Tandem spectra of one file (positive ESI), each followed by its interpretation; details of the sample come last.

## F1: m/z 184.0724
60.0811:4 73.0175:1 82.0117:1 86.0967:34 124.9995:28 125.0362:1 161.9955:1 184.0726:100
Best structure, with high confidence: Phosphocholine, C[N+](C)(C)CCOP(=O)([O-])O (C5H15NO4P, [M]+). Elutes at 12.3 min. CE 35.
Assigned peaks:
184.0726 precursor
124.9995 C2H6O4P+ loss of C3H9N
86.0967 C5H12N+ loss of H3PO4
60.0811 C3H10N+ protonated trimethylamine
Candidates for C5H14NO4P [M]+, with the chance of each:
0.95 Phosphocholine, C[N+](C)(C)CCOP(=O)([O-])O
0.05 none of these

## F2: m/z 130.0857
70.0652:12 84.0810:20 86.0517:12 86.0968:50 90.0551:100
Composition C6H12NO2+; not identified further. Class: Carboxylic acids and derivatives. Elutes at 12.6 min. CE 35.
Assigned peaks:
90.0551 C3H8NO2+ loss of C3H4
86.0968 C5H12N+ loss of CO2
84.0810 C5H10N+ loss of CH2O2
70.0652 C4H8N+ loss of C2H4O2
Candidates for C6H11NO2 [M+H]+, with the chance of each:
0.23 2-(prop-1-en-2-ylamino)propanoic acid, C=C(C)NC(C)C(=O)O
0.77 none of these

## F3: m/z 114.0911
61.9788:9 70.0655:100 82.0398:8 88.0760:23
Composition C6H12NO+; not identified further. Elutes at 12.7 min. CE 35.
Assigned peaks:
88.0760 C4H10NO+ loss of C2H2
70.0655 C4H8N+ loss of C2H4O
Candidates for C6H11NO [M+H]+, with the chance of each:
0.26 2,4,5-trimethyl-2,5-dihydro-1,3-oxazole, CC1=NC(C)OC1C
0.74 none of these

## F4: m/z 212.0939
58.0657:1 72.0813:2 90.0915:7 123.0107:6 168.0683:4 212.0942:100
Composition C7H18NO4S+; not identified further. Class: Organic sulfonic acids and derivatives. Elutes at 12.7 min. CE 35.
Assigned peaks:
212.0942 precursor
168.0683 C5H14NO3S+ loss of C2H4O
123.0107 C3H7O3S+ loss of C4H11NO
90.0915 C4H12NO+
72.0813 C4H10N+
58.0657 C3H8N+

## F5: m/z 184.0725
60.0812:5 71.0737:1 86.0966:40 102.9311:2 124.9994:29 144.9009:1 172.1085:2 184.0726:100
Best structure, with high confidence: Phosphocholine, C[N+](C)(C)CCOP(=O)([O-])O (C5H15NO4P, [M]+). Elutes at 12.7 min. CE 35.
Assigned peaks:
184.0726 precursor
124.9994 C2H6O4P+ loss of C3H9N
86.0966 C5H12N+ loss of H3PO4
60.0812 C3H10N+ protonated trimethylamine
Candidates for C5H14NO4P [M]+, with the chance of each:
0.96 Phosphocholine, C[N+](C)(C)CCOP(=O)([O-])O
0.04 none of these

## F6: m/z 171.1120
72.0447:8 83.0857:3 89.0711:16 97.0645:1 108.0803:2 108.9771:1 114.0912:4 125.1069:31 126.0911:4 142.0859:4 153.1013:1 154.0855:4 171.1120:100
Composition C8H15N2O2+; not identified further. Elutes at 12.9 min. CE 35.
Assigned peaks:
171.1120 precursor
154.0855 C8H12NO2+ loss of NH3
153.1013 C8H13N2O+ loss of H2O
142.0859 C7H12NO2+ loss of CH3N
126.0911 C7H12NO+ loss of CH3NO
125.1069 C7H13N2+ loss of CH2O2
114.0912 C6H12NO+ loss of C2H3NO
108.0803 C7H10N+ loss of CH5NO2
89.0711 C3H9N2O+ loss of C5H6O
83.0857 C6H11+ loss of C2H4N2O2
72.0447 C3H6NO+ loss of C5H9NO
Candidates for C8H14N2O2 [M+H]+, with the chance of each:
0.10 1,5-diazecane-2,6-dione, O=C1CCCCNC(=O)CCN1
0.90 none of these

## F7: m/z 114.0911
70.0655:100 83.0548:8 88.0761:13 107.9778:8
Composition C6H12NO+; not identified further. Elutes at 13.1 min. CE 35.
Assigned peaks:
88.0761 C4H10NO+ loss of C2H2
70.0655 C4H8N+ loss of C2H4O
Candidates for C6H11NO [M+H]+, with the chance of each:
0.26 2,4,5-trimethyl-2,5-dihydro-1,3-oxazole, CC1=NC(C)OC1C
0.74 none of these

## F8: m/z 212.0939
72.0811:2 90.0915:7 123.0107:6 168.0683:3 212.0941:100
Composition C7H18NO4S+; not identified further. Class: Organic sulfonic acids and derivatives. Elutes at 13.1 min. CE 35.
Assigned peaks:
212.0941 precursor
168.0683 C5H14NO3S+ loss of C2H4O
123.0107 C3H7O3S+ loss of C4H11NO
90.0915 C4H12NO+
72.0811 C4H10N+
Candidates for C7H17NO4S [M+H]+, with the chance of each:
0.30 C[N+](C)(CCO)CCCS(=O)(=O)[O-]
0.70 none of these

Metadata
Species: Mus musculus
Acquired on: Thermo Q Exactive Orbitrap
Study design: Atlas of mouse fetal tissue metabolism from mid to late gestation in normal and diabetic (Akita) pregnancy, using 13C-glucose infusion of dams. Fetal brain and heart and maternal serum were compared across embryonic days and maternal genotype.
This injection: health: normal pregnancy (euglycemic); genotype: wild type dam; time: embryonic day 18; material: fetal brain; treatment: 13C-glucose infusion of dam for 3 hours
Data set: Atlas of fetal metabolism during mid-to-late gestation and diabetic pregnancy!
